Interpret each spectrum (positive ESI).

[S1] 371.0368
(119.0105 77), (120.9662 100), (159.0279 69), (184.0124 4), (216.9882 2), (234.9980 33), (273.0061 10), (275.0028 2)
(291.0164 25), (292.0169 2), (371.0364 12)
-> Level 2: Inosine-5'-monophosphate | C10H13N4O8P | [M+Na]+ | O=P(O)(O)OCC1OC(n2cnc3c(O)ncnc32)C(O)C1O. Class: Purine nucleotides. tR 17 s.
Peaks:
371.0364: C10H13N4NaO8P+ precursor
159.0279: C5H4N4NaO+
119.0105: C5H4NaO2+

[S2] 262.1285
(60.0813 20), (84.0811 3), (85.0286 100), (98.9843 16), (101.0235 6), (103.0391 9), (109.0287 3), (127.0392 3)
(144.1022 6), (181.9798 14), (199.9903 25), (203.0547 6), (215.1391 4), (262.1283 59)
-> [M+H]+ of CAR 4:1;O2, C11H19NO6 (rule-based lipid annotation). tR 19 s.
Peaks:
262.1283: C11H20NO6+ precursor
203.0547: C8H11O6+ (C3H9N lost)
144.1022: C7H14NO2+
103.0391: C4H7O3+
101.0235: C4H5O3+
85.0286: C4H5O2+
60.0813: C3H10N+

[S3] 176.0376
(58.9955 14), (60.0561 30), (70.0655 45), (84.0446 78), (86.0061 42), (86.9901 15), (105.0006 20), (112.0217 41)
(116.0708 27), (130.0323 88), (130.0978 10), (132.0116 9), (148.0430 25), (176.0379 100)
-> Ion formula C6H10NO3S+; adduct and structure open. Class: Carboxylic acids and derivatives. (p = 0.99). tR 21 s.
Possible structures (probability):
0.13 2-acetyl-1,3-thiazolidine-4-carboxylic acid, CC(=O)C1NC(C(=O)O)CS1 as [M+H]+
0.03 Lactoylcysteine, CC(O)C(=O)NC(CS)C(=O)O as [M+H-H2O]+
0.84 other
Peaks:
176.0379: C6H10NO3S+ precursor
148.0430: C5H10NO2S+ (CO lost)
132.0116: C4H6NO2S+ (C2H4O lost)
130.0323: C5H8NOS+ (CH2O2 lost)
116.0708: C5H10NO2+ (COS lost)
112.0217: C5H6NS+ (CH2O2 + H2O lost)
105.0006: C3H5O2S+ (C3H5NO lost)
86.9901: C3H3OS+ (C3H7NO2 lost)
86.0061: C3H4NS+ (C3H6O3 lost)
84.0446: C4H6NO+ (C2H4O2S lost)
70.0655: C4H8N+
58.9955: C2H3S+

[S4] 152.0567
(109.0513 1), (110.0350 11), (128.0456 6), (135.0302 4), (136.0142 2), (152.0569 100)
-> Ion formula C5H6N5O+; adduct and structure open. Class: Imidazopyrimidines. (p = 1.00). tR 23 s.
Peaks:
152.0569: C5H6N5O+ precursor
135.0302: C5H3N4O+ (NH3 lost)
110.0350: C4H4N3O+ (CH2N2 lost)
109.0513: C4H5N4+ (HNCO lost)

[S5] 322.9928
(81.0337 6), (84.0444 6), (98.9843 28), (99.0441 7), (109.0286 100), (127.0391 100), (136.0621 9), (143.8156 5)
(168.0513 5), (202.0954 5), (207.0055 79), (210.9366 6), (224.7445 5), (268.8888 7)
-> Ion formula C6H13O11P2+; adduct and structure open. Class: Organooxygen compounds. (p = 1.00). tR 27 s.
Possible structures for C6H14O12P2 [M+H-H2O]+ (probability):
0.30 Fosfructose, O=P(O)(O)OCC1OC(O)(COP(=O)(O)O)C(O)C1O
0.07 1,6-di-O-phosphono-fructose, O=C(COP(=O)(O)O)C(O)C(O)C(O)COP(=O)(O)O
0.63 other
Peaks:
127.0391: C6H7O3+
109.0286: C6H5O2+
99.0441: C5H7O2+
98.9843: H4O4P+
81.0337: C5H5O+

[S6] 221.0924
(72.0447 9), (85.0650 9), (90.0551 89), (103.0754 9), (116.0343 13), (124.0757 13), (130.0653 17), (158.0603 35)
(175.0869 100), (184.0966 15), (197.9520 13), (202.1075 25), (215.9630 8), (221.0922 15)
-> Ion formula probably C11H13N2O3+. (p = 0.69). tR 30 s.
Possible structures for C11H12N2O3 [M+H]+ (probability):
0.15 Oxindolylalanine, NC(CC1C(=O)Nc2ccccc21)C(=O)O
0.85 other
Peaks:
221.0922: C11H13N2O3+ precursor
175.0869: C10H11N2O+ (CH2O2 lost)
158.0603: C10H8NO+ (CH5NO2 lost)
130.0653: C9H8N+ (C2H5NO3 lost)
124.0757: C7H10NO+ (C4H3NO2 lost)
116.0343: C4H6NO3+
90.0551: C3H8NO2+
85.0650: C5H9O+
72.0447: C3H6NO+

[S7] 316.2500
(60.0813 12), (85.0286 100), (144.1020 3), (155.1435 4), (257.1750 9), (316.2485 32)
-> Ion formula C17H34NO4+; adduct and structure open. Class: Fatty Acyls. (p = 1.00). tR 277 s.
Peaks:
316.2485: C17H34NO4+ precursor
257.1750: C14H25O4+ (C3H9N lost)
155.1435: C10H19O+
85.0286: C4H5O2+
60.0813: C3H10N+

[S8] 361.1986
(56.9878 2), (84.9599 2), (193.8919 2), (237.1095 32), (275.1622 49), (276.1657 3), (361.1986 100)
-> C19H30NaO5+; most likely C19H30O5 as [M+Na]+. No structure assigned. (p = 0.97). tR 344 s.
Peaks:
361.1986: C19H30NaO5+ precursor
275.1622: C15H24NaO3+ (C4H6O2 lost)
237.1095: C11H18NaO4+

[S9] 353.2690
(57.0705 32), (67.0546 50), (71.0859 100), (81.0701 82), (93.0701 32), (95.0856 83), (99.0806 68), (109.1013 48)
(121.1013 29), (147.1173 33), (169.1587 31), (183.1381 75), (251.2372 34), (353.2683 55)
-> Ion formula C21H37O4+; adduct and structure open. (p = 1.00). tR 379 s.
Peaks:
353.2683: C21H37O4+ precursor
251.2372: C17H31O+
183.1381: C11H19O2+
169.1587: C11H21O+
147.1173: C11H15+
121.1013: C9H13+
109.1013: C8H13+
99.0806: C6H11O+
95.0856: C7H11+
93.0701: C7H9+
81.0701: C6H9+
71.0859: C5H11+
67.0546: C5H7+
57.0705: C4H9+

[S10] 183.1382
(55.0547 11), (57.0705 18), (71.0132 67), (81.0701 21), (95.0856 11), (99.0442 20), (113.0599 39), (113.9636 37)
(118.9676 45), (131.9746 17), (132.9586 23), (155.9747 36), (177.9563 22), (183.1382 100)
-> C11H19O2+; most likely C11H18O2 as [M+H]+. No structure assigned. (p = 0.92). tR 411 s.
Possible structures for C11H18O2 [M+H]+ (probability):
0.13 2-hexyl-2,3-dihydropyran-4-one, CCCCCCC1CC(=O)C=CO1
0.04 4-hexyl-3-hydroxycyclopent-2-en-1-one, CCCCCCC1CC(=O)C=C1O
0.04 2-methyl-2-pentyl-3H-pyran-4-one, CCCCCC1(C)CC(=O)C=CO1
0.03 3-methyl-2-pentyl-2,3-dihydropyran-4-one, CCCCCC1OC=CC(=O)C1C
0.76 other
Peaks:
183.1382: C11H19O2+ precursor
113.0599: C6H9O2+ (C5H10 lost)
99.0442: C5H7O2+ (C6H12 lost)
95.0856: C7H11+ (C4H8O2 lost)
81.0701: C6H9+
71.0132: C3H3O2+
57.0705: C4H9+
55.0547: C4H7+

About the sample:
Organism: Mus musculus
MS platform: Q Exactive
Study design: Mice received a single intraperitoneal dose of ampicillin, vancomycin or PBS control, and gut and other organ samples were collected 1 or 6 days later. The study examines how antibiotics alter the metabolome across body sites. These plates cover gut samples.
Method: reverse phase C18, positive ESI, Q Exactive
Extract: methanol-water (1:1)
Study: ABX 3D Mouse Plates 1-16
Accession: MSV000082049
